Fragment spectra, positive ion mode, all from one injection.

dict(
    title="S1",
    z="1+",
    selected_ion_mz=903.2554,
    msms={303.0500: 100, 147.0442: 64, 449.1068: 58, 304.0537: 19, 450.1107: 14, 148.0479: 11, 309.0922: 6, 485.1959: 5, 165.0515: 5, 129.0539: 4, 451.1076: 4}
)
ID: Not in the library, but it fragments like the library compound (CC1OC(OCC2OC(Oc3c(-c4ccc(O)cc4)oc4cc(OC5OC(C)C(O)C(O)C5O)cc(O)c4c3=O)C(O)C(O)C2OC(=O)C=Cc2ccc(O)cc2)C(O)C(O)C1O) offset by +15.9949 = +O. 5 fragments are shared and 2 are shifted. Formula C42H46O22, [M+H]+. Suggests an extra oxygen (hydroxylated or oxidized form). The scaffold is a hypothesis. Observed at 4.6 min.
Assigned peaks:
  129.0539 C6H9O3+
  147.0442 C9H7O2+
  303.0500 C15H11O7+
  309.0922 C22H13O2+
  449.1068 C21H21O11+

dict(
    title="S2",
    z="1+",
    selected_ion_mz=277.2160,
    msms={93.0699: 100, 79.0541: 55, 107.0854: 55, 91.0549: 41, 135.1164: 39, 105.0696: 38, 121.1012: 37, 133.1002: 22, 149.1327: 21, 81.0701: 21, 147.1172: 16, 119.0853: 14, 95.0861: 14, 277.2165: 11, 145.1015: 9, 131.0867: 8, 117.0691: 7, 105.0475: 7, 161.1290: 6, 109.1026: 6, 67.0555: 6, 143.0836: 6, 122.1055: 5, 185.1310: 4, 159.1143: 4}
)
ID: Ion formula C18H29O2+; adduct and structure open. May be an in-source fragment. Observed at 6.7 min.
Assigned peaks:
  79.0541 C6H7+
  81.0701 C6H9+
  91.0549 C7H7+
  93.0699 C7H9+
  95.0861 C7H11+
  105.0696 C8H9+
  107.0854 C8H11+
  117.0691 C9H9+
  119.0853 C9H11+
  121.1012 C9H13+
  133.1002 C10H13+
  135.1164 C10H15+
  145.1015 C11H13+
  147.1172 C11H15+
  149.1327 C11H17+
  277.2165 precursor

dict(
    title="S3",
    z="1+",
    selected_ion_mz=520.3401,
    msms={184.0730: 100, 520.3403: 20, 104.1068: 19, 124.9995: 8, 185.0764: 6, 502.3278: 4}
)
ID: Fragments are those of a lysophosphatidylcholine. Mass fits LPC 18:2, C26H50NO7P, as [M+H]+. Observed at 6.8 min.
Assigned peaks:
  104.1068 C5H14NO+
  124.9995 C2H6O4P+
  184.0730 C5H15NO4P+
  502.3278 C26H49NO6P+ (H2O lost)
  520.3403 precursor

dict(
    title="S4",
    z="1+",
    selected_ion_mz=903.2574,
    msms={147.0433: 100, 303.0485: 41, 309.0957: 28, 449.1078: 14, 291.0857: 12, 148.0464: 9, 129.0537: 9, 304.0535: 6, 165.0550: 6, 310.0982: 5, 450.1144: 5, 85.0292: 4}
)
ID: Ion formula C42H47O22+; adduct and structure open. Observed at 4.4 min.
Assigned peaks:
  85.0292 C4H5O2+
  129.0537 C6H9O3+
  147.0433 C9H7O2+
  165.0550 C9H9O3+
  291.0857 C15H15O6+
  303.0485 C15H11O7+
  309.0957 C15H17O7+
  449.1078 C21H21O11+

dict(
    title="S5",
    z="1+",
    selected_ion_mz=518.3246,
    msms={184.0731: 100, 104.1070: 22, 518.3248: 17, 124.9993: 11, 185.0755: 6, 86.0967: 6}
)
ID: Level 3: LPC 18:3 | C26H48NO7P | [M+H]+. Double-bond position and branching are not determined. Observed at 6.5 min.
Assigned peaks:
  86.0967 C5H12N+
  104.1070 C5H14NO+
  124.9993 C2H6O4P+
  184.0731 C5H15NO4P+
  518.3248 precursor

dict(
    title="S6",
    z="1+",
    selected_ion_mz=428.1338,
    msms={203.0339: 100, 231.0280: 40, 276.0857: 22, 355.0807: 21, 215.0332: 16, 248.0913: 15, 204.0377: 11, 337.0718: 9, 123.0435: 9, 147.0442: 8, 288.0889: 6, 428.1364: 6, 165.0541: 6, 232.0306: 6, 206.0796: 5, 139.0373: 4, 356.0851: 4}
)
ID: Likely formula C22H21NO8 ([M+H]+, ion C22H22NO8+). Observed at 4.1 min.
Assigned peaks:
  123.0435 C7H7O2+
  147.0442 C9H7O2+
  165.0541 C9H9O3+
  203.0339 C11H7O4+
  206.0796 C11H12NO3+
  215.0332 C12H7O4+
  231.0280 C12H7O5+
  248.0913 C13H14NO4+
  276.0857 C14H14NO5+
  337.0718 C19H13O6+ (C3H9NO2 lost)
  355.0807 C19H15O7+ (C3H7NO lost)
  428.1364 precursor

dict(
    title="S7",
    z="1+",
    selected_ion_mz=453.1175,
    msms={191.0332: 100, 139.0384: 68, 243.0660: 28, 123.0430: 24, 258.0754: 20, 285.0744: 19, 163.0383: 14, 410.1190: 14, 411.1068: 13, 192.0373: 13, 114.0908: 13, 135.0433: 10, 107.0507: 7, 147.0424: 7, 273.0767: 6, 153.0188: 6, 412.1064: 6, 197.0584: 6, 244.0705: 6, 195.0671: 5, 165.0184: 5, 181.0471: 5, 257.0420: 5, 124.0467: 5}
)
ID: Likely formula C24H20O9 ([M+H]+, ion C24H21O9+). Observed at 4.2 min.
Possible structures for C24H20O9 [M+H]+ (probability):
  Cinchonain-Ib, O=C1CC(c2ccc(O)c(O)c2)c2c(cc(O)c3c2OC(c2ccc(O)c(O)c2)C(O)C3)O1 6%
  O=C1CC(c2ccc(O)cc2)c2c(cc(O)c3c2OC(c2cc(O)c(O)c(O)c2)C(O)C3)O1 (in silico) 4%
  none of these 90%
Assigned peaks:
  123.0430 C7H7O2+
  135.0433 C8H7O2+
  139.0384 C7H7O3+
  153.0188 C7H5O4+
  163.0383 C9H7O3+
  165.0184 C8H5O4+
  191.0332 C10H7O4+
  197.0584 C13H9O2+
  243.0660 C14H11O4+
  273.0767 C15H13O5+
  285.0744 C16H13O5+
  411.1068 C22H19O8+ (C2H2O lost)

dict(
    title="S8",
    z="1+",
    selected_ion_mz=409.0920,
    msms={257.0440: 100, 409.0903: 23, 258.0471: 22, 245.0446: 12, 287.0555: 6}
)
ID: Likely formula C22H16O8 ([M+H]+, ion C22H17O8+). Observed at 4.2 min.
Possible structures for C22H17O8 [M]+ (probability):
  Oc1cc(O)c2cc3c4c(c(O)cc3[o+]c2c1)CC(O)C(c1ccc(O)c(O)c1)O4 14%
  none of these 86%
Assigned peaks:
  245.0446 C13H9O5+
  257.0440 C14H9O5+
  287.0555 C15H11O6+
  409.0903 precursor

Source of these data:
Source given for the study: food metagenome
Mass spectrometer: maXis
Sample: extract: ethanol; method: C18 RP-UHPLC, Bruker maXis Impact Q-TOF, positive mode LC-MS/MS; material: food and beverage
Dataset: Global Foodomics dataset 3500
